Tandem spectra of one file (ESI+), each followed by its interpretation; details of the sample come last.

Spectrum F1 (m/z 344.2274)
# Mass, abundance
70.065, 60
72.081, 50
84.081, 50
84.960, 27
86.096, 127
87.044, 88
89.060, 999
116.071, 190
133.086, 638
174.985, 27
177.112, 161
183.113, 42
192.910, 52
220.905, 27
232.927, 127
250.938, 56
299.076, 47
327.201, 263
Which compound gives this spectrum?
heptaethylene glycol, OCCOCCOCCOCCOCCOCCOCCO; C14H30O8, [M+NH4]+. No standard was run. Eluted at 0.7 min.
Structure candidates for C14H30O8 [M+NH4]+, most likely first: heptaethylene glycol, OCCOCCOCCOCCOCCOCCOCCO, p=0.91 | none of these, p=0.09
Peaks: 327.201 = C14H31O8+ (NH3 lost) | 177.112 = C8H17O4+ from *CCOCCOCCOCCO | 89.060 = C4H9O2+ from *CCOCCO | 87.044 = C4H7O2+

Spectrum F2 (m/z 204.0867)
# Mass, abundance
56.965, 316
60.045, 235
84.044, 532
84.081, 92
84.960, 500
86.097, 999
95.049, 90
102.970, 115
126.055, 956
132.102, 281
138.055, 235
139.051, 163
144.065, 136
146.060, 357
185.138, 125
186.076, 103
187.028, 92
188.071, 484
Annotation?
Ion formula C8H14NO5+; adduct and structure open. Eluted at 0.8 min.
Peaks: 186.076 = C8H12NO4+ (H2O lost) | 144.065 = C6H10NO3+ (C2H4O2 lost) | 138.055 = C7H8NO2+ (CH6O3 lost) | 132.102 = C6H14NO2+ (C2O3 lost) | 126.055 = C6H8NO2+ (C2H6O3 lost) | 95.049 = C6H7O+ (C2H7NO4 lost) | 86.097 = C5H12N+ (C3H2O5 lost) | 84.081 = C5H10N+ (C3H4O5 lost) | 84.044 = C4H6NO+ (C4H8O4 lost) | 60.045 = C2H6NO+ (C6H8O4 lost)

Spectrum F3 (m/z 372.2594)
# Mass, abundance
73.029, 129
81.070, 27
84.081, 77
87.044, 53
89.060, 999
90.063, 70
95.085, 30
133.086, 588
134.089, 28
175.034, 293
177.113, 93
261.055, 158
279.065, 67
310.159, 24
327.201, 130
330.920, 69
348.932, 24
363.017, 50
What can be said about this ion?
Ion C16H38NO8+, likely [M+NH4]+ of C16H34O8; structure open. Eluted at 1.0 min.
Structure candidates for C16H34O8 [M+NH4]+, most likely first: CCOCCOCCOCCOCCOCCOCCOCCO, p=0.30 | none of these, p=0.70
Peaks: 327.201 = C14H31O8+ (C2H7N lost) | 177.113 = C8H17O4+ (C8H21NO4 lost) | 89.060 = C4H9O2+ | 87.044 = C4H7O2+ | 73.029 = C3H5O2+

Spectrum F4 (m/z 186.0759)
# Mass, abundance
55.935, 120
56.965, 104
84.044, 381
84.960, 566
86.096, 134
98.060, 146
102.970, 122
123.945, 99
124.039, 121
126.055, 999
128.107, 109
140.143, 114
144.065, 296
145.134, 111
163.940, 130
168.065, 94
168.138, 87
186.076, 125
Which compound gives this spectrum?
Ion formula C8H12NO4+; adduct and structure open. Eluted at 0.8 min.
Structure candidates for C8H13NO5 [M+H-H2O]+, most likely first: CC(=O)NC1C2OCC(O2)C(O)C1O, p=0.17 | none of these, p=0.83
Peaks: 186.076 = precursor | 168.065 = C8H10NO3+ (H2O lost) | 144.065 = C6H10NO3+ (C2H2O lost) | 126.055 = C6H8NO2+ (C2H4O2 lost) | 124.039 = C6H6NO2+ (C2H6O2 lost) | 98.060 = C5H8NO+ (C3H4O3 lost) | 86.096 = C5H12N+ (C3O4 lost) | 84.044 = C4H6NO+ (C4H6O3 lost)

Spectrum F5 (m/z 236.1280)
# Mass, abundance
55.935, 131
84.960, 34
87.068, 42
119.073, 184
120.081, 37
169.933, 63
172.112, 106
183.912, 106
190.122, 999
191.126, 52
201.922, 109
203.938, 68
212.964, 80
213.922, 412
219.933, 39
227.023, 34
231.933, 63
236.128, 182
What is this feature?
Ion C13H18NO3+, likely [M+H]+ of C13H17NO3; structure open. Eluted at 0.9 min.
Structure candidates for C13H17NO3 [M+H]+, most likely first: CC(=O)C(C)NC(Cc1ccccc1)C(=O)O (in silico), p=0.11 | none of these, p=0.89
Peaks: 236.128 = precursor | 190.122 = C12H16NO+ (CH2O2 lost) | 172.112 = C12H14N+ (CH2O2 + H2O lost) | 119.073 = C8H9N+•

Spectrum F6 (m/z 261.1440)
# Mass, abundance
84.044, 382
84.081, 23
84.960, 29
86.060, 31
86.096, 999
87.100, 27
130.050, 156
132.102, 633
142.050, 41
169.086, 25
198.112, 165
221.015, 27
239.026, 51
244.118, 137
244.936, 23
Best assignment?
gamma-Glutamylleucine, C11H20N2O5, [M+H]+, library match (level 2). SMILES CC(C)CC(NC(=O)CCC(N)C(=O)O)C(=O)O Stereochemistry is not determined. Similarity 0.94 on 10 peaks. Eluted at 1.0 min.
Peaks: 244.118 = C11H18NO5+ (NH3 lost) | 198.112 = C10H16NO3+ (CH5NO2 lost) | 169.086 = C9H13O3+ (C2H8N2O2 lost) | 142.050 = C6H8NO3+ (C5H13NO2 lost) | 132.102 = C6H14NO2+ (C5H7NO3 lost) | 130.050 = C5H8NO3+ (C6H13NO2 lost) | 86.096 = C5H12N+ (C6H9NO5 lost) | 86.060 = C4H8NO+ (C7H13NO4 lost) | 84.044 = C4H6NO+ (C7H15NO4 lost)

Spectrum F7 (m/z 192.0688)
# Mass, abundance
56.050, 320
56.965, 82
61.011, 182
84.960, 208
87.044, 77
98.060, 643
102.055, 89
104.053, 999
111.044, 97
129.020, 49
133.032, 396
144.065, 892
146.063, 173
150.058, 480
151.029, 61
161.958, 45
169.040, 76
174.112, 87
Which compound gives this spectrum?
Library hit: N-acetyl-dl-methionine; C7H13NO3S; [M+H]+; CSCCC(N=C(C)O)C(=O)O. Ambiguous: CCCC(=O)NC(CS)C(=O)O fits too. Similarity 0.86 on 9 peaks. Eluted at 0.9 min.
Peaks: 150.058 = C5H12NO2S+ (C2H2O lost) | 146.063 = C6H12NOS+ (CH2O2 lost) | 144.065 = C6H10NO3+ (CH4S lost) | 133.032 = C5H9O2S+ (C2H5NO lost) | 104.053 = C4H10NS+ (C3H4O3 lost) | 102.055 = C4H8NO2+ (C3H6OS lost) | 98.060 = C5H8NO+ (C2H6O2S lost) | 61.011 = C2H5S+ (C5H9NO3 lost) | 56.050 = C3H6N+ (C4H8O3S lost)

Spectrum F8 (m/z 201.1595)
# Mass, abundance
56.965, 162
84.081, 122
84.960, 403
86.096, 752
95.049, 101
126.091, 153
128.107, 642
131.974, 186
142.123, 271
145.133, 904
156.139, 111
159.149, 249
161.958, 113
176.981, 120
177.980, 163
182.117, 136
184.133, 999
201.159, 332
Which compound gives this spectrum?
Ion C10H21N2O2+, likely [M+H]+ of C10H20N2O2; structure open. Eluted at 1.0 min.
Structure candidates for C10H20N2O2 [M+H]+, most likely first: CCC(=O)NCCCCCNC(C)=O (in silico), p=0.11 | none of these, p=0.89
Peaks: 201.159 = precursor | 184.133 = C10H18NO2+ (NH3 lost) | 159.149 = C8H19N2O+ (C2H2O lost) | 156.139 = C9H18NO+ (CH3NO lost) | 145.133 = C7H17N2O+ (C3H4O lost) | 142.123 = C8H16NO+ (C2H5NO lost) | 128.107 = C7H14NO+ (C3H7NO lost) | 126.091 = C7H12NO+ (C3H9NO lost) | 95.049 = C6H7O+ (C4H14N2O lost) | 86.096 = C5H12N+ (C5H9NO2 lost) | 84.081 = C5H10N+ (C5H11NO2 lost)

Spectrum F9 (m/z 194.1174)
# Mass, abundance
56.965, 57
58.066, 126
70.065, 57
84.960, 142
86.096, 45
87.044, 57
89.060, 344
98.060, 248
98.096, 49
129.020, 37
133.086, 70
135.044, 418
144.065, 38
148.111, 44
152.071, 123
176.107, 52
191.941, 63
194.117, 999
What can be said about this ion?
Ion formula C11H16NO2+; adduct and structure open. Eluted at 0.9 min.
Structure candidates for C11H16NO2 [M]+, most likely first: C[N+](C)(C)CC(=O)c1ccc(O)cc1 (in silico), p=0.06 | (4-carboxyphenyl)methyl-trimethylazanium, C[N+](C)(C)Cc1ccc(C(=O)O)cc1, p=0.04 | none of these, p=0.90
Peaks: 194.117 = precursor | 176.107 = C11H14NO+ (H2O lost) | 152.071 = C8H10NO2+ (C3H6 lost) | 148.111 = C10H14N+ (CH2O2 lost) | 135.044 = C8H7O2+ (C3H9N lost) | 98.096 = C6H12N+ (C5H4O2 lost) | 98.060 = C5H8NO+ (C6H8O lost) | 87.044 = C4H7O2+ (C7H9N lost) | 86.096 = C5H12N+ (C6H4O2 lost) | 70.065 = C4H8N+ (C7H8O2 lost) | 58.066 = C3H8N+ (C8H8O2 lost)

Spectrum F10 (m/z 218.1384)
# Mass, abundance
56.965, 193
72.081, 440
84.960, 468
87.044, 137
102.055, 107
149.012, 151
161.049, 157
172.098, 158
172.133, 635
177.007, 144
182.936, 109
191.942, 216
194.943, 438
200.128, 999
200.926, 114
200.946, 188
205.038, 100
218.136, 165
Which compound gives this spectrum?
Ion formula C10H20NO4+; adduct and structure open. Eluted at 0.8 min.
Peaks: 200.128 = C10H18NO3+ (H2O lost) | 172.133 = C9H18NO2+ (CH2O2 lost) | 172.098 = C8H14NO3+ (C2H6O lost) | 102.055 = C4H8NO2+ (C6H12O2 lost) | 87.044 = C4H7O2+ (C6H13NO2 lost) | 72.081 = C4H10N+ (C6H10O4 lost)

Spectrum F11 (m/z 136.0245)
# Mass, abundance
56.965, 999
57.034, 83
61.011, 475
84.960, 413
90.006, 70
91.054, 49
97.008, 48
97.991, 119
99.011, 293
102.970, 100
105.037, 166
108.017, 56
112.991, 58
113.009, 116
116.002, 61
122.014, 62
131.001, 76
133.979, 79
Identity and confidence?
No annotation. Eluted at 0.7 min.

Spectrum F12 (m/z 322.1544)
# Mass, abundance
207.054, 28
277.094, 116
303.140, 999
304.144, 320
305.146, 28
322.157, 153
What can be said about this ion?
Not annotated. Eluted at 0.9 min.

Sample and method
Organism: Homo sapiens
Acquired on: Q Exactive
Study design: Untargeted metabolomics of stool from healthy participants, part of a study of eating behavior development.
This injection: method: C18 RP-UHPLC, Q Exactive, positive mode; material: stool; extract: ethanol-water (9:1); clinical group: healthy
Data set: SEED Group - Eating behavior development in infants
Tags: Metabolomics
MassIVE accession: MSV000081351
